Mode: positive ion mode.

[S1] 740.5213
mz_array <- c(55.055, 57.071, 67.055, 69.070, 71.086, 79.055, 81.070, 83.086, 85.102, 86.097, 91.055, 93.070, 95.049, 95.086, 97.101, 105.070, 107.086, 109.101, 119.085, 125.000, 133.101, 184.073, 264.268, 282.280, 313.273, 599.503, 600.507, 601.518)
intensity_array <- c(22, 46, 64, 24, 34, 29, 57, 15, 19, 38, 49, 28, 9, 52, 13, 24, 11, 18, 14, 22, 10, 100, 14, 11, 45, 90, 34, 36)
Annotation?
Composition C41H75NO8P+; not identified further. Likely class: Glycerophospholipids. Confidence 0.99. Retention 3.2 min.
Peaks:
  55.055 C4H7+
  57.071 C4H9+
  67.055 C5H7+
  69.070 C5H9+
  71.086 C5H11+
  79.055 C6H7+
  81.070 C6H9+
  83.086 C6H11+
  85.102 C6H13+
  86.097 C5H12N+
  91.055 C7H7+
  93.070 C7H9+
  95.049 C6H7O+
  95.086 C7H11+
  97.101 C7H13+
  105.070 C8H9+
  107.086 C8H11+
  109.101 C8H13+
  119.085 C9H11+
  125.000 C2H6O4P+
  133.101 C10H13+
  184.073 C5H15NO4P+
  282.280 C18H36NO+
  599.503 C39H67O4+

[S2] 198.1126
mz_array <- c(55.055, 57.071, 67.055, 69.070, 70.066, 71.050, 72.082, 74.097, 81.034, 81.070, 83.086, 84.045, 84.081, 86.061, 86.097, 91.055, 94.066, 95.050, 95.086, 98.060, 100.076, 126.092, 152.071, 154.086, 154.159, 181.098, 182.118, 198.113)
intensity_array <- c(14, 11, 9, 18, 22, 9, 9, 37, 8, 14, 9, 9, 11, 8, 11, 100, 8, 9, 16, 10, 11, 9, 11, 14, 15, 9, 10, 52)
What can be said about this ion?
Composition C10H16NO3+; not identified further. Confidence 1.00. Retention 3.3 min.
Peaks:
  55.055 C4H7+
  57.071 C4H9+
  67.055 C5H7+
  69.070 C5H9+
  70.066 C4H8N+
  71.050 C4H7O+
  72.082 C4H10N+
  74.097 C4H12N+
  81.034 C5H5O+
  81.070 C6H9+
  83.086 C6H11+
  84.045 C4H6NO+
  84.081 C5H10N+
  86.061 C4H8NO+
  86.097 C5H12N+
  91.055 C7H7+
  94.066 C6H8N+
  95.050 C6H7O+
  95.086 C7H11+
  98.060 C5H8NO+
  100.076 C5H10NO+
  126.092 C7H12NO+
  152.071 C8H10NO2+
  154.086 C8H12NO2+
  198.113 C10H16NO3+ (precursor)

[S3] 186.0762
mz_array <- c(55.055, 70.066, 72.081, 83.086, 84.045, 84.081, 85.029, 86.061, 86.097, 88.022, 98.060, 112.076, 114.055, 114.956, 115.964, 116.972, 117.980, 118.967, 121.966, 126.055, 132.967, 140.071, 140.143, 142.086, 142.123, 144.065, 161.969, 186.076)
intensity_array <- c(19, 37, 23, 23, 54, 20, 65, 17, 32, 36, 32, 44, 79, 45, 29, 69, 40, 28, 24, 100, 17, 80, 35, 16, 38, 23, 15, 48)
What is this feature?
Composition C8H12NO4+; not identified further. Confidence 0.99. Retention 3.4 min.
Peaks:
  55.055 C4H7+
  70.066 C4H8N+
  72.081 C4H10N+
  83.086 C6H11+
  84.045 C4H6NO+
  84.081 C5H10N+
  85.029 C4H5O2+
  86.061 C4H8NO+
  86.097 C5H12N+
  98.060 C5H8NO+
  112.076 C6H10NO+
  114.055 C5H8NO2+
  126.055 C6H8NO2+
  140.071 C7H10NO2+
  142.086 C7H12NO2+
  144.065 C6H10NO3+
  186.076 C8H12NO4+ (precursor)

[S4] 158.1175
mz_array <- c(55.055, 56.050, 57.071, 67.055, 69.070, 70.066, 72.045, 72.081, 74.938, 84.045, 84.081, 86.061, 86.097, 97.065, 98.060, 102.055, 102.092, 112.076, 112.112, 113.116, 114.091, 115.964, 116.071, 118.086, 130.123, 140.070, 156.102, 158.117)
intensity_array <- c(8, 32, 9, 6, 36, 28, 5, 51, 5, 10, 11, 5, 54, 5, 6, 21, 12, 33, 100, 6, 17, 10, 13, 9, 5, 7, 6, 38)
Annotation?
C8H16NO2+; most likely C8H15NO2 as [M+H]+. No structure assigned. Confidence 0.84. Retention 3.4 min.
Candidates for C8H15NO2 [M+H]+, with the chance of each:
  2-(ethenylamino)-4-methylpentanoic acid, C=CNC(CC(C)C)C(=O)O 0.12
  2-methyl-4-(2-methylpropyl)-1,3-oxazolidin-5-one, CC(C)CC1NC(C)OC1=O 0.04
  none of these 0.84
Peaks:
  55.055 C4H7+
  56.050 C3H6N+
  57.071 C4H9+
  67.055 C5H7+
  69.070 C5H9+
  70.066 C4H8N+
  72.045 C3H6NO+
  72.081 C4H10N+
  84.045 C4H6NO+
  84.081 C5H10N+
  86.061 C4H8NO+
  86.097 C5H12N+
  97.065 C6H9O+
  98.060 C5H8NO+
  102.055 C4H8NO2+
  102.092 C5H12NO+
  112.076 C6H10NO+
  112.112 C7H14N+
  114.091 C6H12NO+
  116.071 C5H10NO2+
  118.086 C5H12NO2+
  130.123 C7H16NO+
  158.117 C8H16NO2+ (precursor)

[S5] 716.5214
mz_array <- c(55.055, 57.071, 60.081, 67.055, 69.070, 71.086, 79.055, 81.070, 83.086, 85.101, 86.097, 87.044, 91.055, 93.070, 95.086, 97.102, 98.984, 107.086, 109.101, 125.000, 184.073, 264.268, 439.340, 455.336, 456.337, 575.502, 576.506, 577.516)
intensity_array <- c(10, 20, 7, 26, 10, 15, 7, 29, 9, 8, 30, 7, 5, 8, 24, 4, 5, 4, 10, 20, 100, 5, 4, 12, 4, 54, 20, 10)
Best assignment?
Composition C39H75NO8P+; not identified further. Likely class: Glycerophospholipids. Confidence 0.99. Retention 3.5 min.
Peaks:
  55.055 C4H7+
  57.071 C4H9+
  60.081 C3H10N+
  67.055 C5H7+
  69.070 C5H9+
  71.086 C5H11+
  79.055 C6H7+
  81.070 C6H9+
  83.086 C6H11+
  85.101 C6H13+
  86.097 C5H12N+
  87.044 C4H7O2+
  91.055 C7H7+
  93.070 C7H9+
  95.086 C7H11+
  97.102 C7H13+
  98.984 H4O4P+
  107.086 C8H11+
  109.101 C8H13+
  125.000 C2H6O4P+
  184.073 C5H15NO4P+

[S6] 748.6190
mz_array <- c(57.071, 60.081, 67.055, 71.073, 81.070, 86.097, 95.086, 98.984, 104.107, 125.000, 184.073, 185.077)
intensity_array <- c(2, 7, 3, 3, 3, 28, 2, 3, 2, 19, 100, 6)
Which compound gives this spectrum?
ether phosphatidylcholine; PC O-34:0; C42H86NO7P; [M+H]+. Retention 3.5 min.
Peaks:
  60.081 C3H10N+
  86.097 C5H12N+
  125.000 C2H6O4P+
  184.073 C5H15NO4P+

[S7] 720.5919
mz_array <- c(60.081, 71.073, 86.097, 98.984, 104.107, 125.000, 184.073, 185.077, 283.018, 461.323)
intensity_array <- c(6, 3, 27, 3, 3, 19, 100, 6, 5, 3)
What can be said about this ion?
Lipid: PC O-32:0 (C40H82NO7P, [M+H]+). Retention 3.5 min.
Peaks:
  60.081 C3H10N+
  86.097 C5H12N+
  125.000 C2H6O4P+
  184.073 C5H15NO4P+

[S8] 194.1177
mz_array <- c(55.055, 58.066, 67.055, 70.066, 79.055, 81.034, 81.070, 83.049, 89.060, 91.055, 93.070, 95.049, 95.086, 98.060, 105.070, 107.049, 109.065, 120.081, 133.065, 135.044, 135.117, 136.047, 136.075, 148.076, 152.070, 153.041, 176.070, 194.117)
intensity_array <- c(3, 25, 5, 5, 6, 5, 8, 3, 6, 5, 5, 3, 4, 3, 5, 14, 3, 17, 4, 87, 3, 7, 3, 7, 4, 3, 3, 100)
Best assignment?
Composition C11H16NO2+; not identified further. Confidence 0.98. Retention 3.5 min.
Peaks:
  58.066 C3H8N+
  67.055 C5H7+
  70.066 C4H8N+
  79.055 C6H7+
  81.034 C5H5O+
  81.070 C6H9+
  91.055 C7H7+
  93.070 C7H9+
  95.086 C7H11+
  105.070 C8H9+
  107.049 C7H7O+
  120.081 C8H10N+
  133.065 C9H9O+
  135.044 C8H7O2+
  148.076 C9H10NO+
  152.070 C8H10NO2+
  194.117 C11H16NO2+ (precursor)

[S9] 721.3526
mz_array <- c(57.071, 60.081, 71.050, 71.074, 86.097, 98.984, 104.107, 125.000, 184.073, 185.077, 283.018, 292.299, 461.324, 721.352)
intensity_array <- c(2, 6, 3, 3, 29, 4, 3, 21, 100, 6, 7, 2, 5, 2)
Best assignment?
No annotation. Retention 3.5 min.

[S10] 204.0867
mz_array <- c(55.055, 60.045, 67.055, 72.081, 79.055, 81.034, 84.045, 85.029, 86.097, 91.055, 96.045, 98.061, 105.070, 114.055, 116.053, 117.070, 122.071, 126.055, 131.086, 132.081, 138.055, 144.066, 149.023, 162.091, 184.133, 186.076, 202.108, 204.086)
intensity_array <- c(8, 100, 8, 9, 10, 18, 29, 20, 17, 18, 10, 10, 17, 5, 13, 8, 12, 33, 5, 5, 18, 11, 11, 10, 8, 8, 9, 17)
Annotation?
Composition C8H14NO5+; not identified further. Confidence 0.99. Retention 3.5 min.
Candidates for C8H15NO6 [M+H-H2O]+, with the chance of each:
  N-Acetyl-glucopyranosylamine, CC(=O)NC1OC(CO)C(O)C(O)C1O 0.07
  N-acetylglucosamine, CC(=O)NC1C(O)OC(CO)C(O)C1O 0.03
  none of these 0.90
Peaks:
  55.055 C4H7+
  60.045 C2H6NO+
  67.055 C5H7+
  72.081 C4H10N+
  79.055 C6H7+
  81.034 C5H5O+
  84.045 C4H6NO+
  85.029 C4H5O2+
  86.097 C5H12N+
  91.055 C7H7+
  96.045 C5H6NO+
  98.061 C5H8NO+
  114.055 C5H8NO2+
  126.055 C6H8NO2+
  138.055 C7H8NO2+
  144.066 C6H10NO3+
  186.076 C8H12NO4+
  204.086 C8H14NO5+ (precursor)

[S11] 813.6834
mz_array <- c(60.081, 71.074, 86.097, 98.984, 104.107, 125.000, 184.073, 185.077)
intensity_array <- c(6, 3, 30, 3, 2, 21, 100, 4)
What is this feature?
[M+H]+ of SM 42:2;O2, C47H93N2O6P (rule-based lipid annotation). Retention 3.5 min.
Peaks:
  60.081 C3H10N+
  86.097 C5H12N+
  125.000 C2H6O4P+
  184.073 C5H15NO4P+

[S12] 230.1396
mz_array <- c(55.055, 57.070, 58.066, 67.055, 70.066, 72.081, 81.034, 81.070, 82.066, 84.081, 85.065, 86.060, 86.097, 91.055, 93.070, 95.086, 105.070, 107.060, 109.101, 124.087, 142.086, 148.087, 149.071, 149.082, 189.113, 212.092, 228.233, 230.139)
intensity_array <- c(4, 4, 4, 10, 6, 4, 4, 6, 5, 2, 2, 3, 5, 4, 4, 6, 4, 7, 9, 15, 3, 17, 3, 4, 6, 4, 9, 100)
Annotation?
Composition C12H16N5+; not identified further. Another ion of the same compound would help confirm this. Confidence 0.93. Retention 3.5 min.
Peaks:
  55.055 C4H7+
  57.070 C4H9+
  58.066 C3H8N+
  67.055 C5H7+
  70.066 C4H8N+
  72.081 C4H10N+
  81.070 C6H9+
  82.066 C5H8N+
  84.081 C5H10N+
  86.097 C5H12N+
  91.055 C7H7+
  93.070 C7H9+
  95.086 C7H11+
  105.070 C8H9+
  107.060 C6H7N2+
  109.101 C8H13+
  124.087 C6H10N3+
  148.087 C8H10N3+
  149.071 C6H7N5+•
  149.082 C7H9N4+
  230.139 C12H16N5+ (precursor)

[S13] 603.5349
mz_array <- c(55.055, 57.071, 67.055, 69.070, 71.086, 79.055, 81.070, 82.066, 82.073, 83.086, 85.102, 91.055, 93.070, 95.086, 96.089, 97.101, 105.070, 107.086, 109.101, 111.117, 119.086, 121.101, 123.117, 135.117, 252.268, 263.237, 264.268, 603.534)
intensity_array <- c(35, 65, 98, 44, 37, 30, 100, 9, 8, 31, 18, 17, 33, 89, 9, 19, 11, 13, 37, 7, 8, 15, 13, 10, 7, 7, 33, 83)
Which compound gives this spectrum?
C39H71O4+; most likely C39H72O5 as [M+H-H2O]+. No structure assigned. Likely class: Glycerolipids. Confidence 0.91. Retention 3.7 min.
Peaks:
  55.055 C4H7+
  57.071 C4H9+
  67.055 C5H7+
  69.070 C5H9+
  71.086 C5H11+
  79.055 C6H7+
  81.070 C6H9+
  83.086 C6H11+
  85.102 C6H13+
  91.055 C7H7+
  93.070 C7H9+
  95.086 C7H11+
  97.101 C7H13+
  105.070 C8H9+
  107.086 C8H11+
  109.101 C8H13+
  111.117 C8H15+
  119.086 C9H11+
  121.101 C9H13+
  123.117 C9H15+
  135.117 C10H15+
  263.237 C18H31O+
  603.534 C39H71O4+ (precursor)

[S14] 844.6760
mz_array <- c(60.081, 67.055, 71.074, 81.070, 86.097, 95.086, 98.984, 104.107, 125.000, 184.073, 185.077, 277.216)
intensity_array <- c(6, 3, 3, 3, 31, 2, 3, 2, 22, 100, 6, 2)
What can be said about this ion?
Level 3: PC 40:1 | C48H94NO8P | [M+H]+. Retention 3.7 min.
Peaks:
  60.081 C3H10N+
  86.097 C5H12N+
  125.000 C2H6O4P+
  184.073 C5H15NO4P+

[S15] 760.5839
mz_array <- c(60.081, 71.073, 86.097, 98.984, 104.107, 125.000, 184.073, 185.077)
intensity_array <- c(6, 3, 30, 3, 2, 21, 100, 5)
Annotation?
phosphatidylcholine; PC 34:1; C42H82NO8P; [M+H]+. Retention 3.7 min.
Peaks:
  60.081 C3H10N+
  86.097 C5H12N+
  125.000 C2H6O4P+
  184.073 C5H15NO4P+

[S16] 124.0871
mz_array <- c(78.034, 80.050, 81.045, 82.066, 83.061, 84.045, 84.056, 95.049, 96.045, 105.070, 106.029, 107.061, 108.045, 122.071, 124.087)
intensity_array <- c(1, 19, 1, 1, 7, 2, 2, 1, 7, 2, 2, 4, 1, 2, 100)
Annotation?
Composition C6H10N3+; not identified further. Confidence 1.00. Retention 3.8 min.
Peaks:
  80.050 C5H6N+
  83.061 C4H7N2+
  84.056 C3H6N3+
  107.061 C6H7N2+
  124.087 C6H10N3+ (precursor)

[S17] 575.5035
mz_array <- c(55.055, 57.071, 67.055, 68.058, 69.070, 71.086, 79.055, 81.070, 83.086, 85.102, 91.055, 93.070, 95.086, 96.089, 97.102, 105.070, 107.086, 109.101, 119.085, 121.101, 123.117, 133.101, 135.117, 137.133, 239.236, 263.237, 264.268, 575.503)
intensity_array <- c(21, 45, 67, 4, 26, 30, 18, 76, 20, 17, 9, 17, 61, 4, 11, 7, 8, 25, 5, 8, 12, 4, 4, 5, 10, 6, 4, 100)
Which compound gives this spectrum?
Composition C37H67O4+; not identified further. Likely class: Glycerolipids. Confidence 1.00. Retention 3.8 min.
Peaks:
  55.055 C4H7+
  57.071 C4H9+
  67.055 C5H7+
  69.070 C5H9+
  71.086 C5H11+
  79.055 C6H7+
  81.070 C6H9+
  83.086 C6H11+
  85.102 C6H13+
  91.055 C7H7+
  93.070 C7H9+
  95.086 C7H11+
  97.102 C7H13+
  105.070 C8H9+
  107.086 C8H11+
  109.101 C8H13+
  119.085 C9H11+
  121.101 C9H13+
  123.117 C9H15+
  133.101 C10H13+
  135.117 C10H15+
  137.133 C10H17+
  263.237 C18H31O+
  575.503 C37H67O4+ (precursor)

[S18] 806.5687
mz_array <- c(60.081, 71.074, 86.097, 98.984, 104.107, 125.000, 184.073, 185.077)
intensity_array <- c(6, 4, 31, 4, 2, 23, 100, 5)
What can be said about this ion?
PC 38:6, C46H80NO8P, [M+H]+; phosphatidylcholine by its class-specific fragments. Sum composition; the individual chains are not resolved. Retention 3.8 min.
Peaks:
  60.081 C3H10N+
  86.097 C5H12N+
  125.000 C2H6O4P+
  184.073 C5H15NO4P+

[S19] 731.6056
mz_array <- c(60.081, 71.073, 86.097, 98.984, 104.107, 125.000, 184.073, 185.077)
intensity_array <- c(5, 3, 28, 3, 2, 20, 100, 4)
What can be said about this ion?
Level 3: SM 36:1;O2 | C41H83N2O6P | [M+H]+. Retention 3.8 min.
Peaks:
  60.081 C3H10N+
  86.097 C5H12N+
  125.000 C2H6O4P+
  184.073 C5H15NO4P+

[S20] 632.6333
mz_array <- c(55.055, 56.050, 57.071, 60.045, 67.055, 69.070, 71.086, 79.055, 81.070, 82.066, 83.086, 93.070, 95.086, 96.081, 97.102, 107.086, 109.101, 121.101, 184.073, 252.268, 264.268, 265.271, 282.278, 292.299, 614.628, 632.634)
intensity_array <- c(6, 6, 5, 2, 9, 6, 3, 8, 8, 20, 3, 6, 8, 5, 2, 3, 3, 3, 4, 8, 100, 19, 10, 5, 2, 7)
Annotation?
[M+H-H2O]+ of Cer 18:1;O2/24:0, C42H83NO3 (rule-based lipid annotation). Retention 3.8 min.
Peaks:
  55.055 C4H7+
  56.050 C3H6N+
  57.071 C4H9+
  67.055 C5H7+
  69.070 C5H9+
  79.055 C6H7+
  81.070 C6H9+
  82.066 C5H8N+
  93.070 C7H9+
  95.086 C7H11+
  96.081 C6H10N+
  632.634 C42H82NO2+ (precursor)

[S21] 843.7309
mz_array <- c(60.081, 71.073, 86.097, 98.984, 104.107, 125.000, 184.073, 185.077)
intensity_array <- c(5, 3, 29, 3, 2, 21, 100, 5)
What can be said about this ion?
Fragments are those of a sphingomyelin. Mass fits SM 44:1;O2, C49H99N2O6P, as [M+H]+. Retention 3.8 min.
Peaks:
  60.081 C3H10N+
  86.097 C5H12N+
  125.000 C2H6O4P+
  184.073 C5H15NO4P+

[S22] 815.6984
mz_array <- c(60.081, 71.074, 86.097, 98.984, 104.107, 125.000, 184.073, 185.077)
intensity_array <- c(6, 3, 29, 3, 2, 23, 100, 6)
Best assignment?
SM 42:1;O2, C47H95N2O6P, [M+H]+; sphingomyelin by its class-specific fragments. Retention 3.9 min.
Peaks:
  60.081 C3H10N+
  86.097 C5H12N+
  125.000 C2H6O4P+
  184.073 C5H15NO4P+

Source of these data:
Acquired on: Q Exactive Plus
Run type: pooled QC
Method: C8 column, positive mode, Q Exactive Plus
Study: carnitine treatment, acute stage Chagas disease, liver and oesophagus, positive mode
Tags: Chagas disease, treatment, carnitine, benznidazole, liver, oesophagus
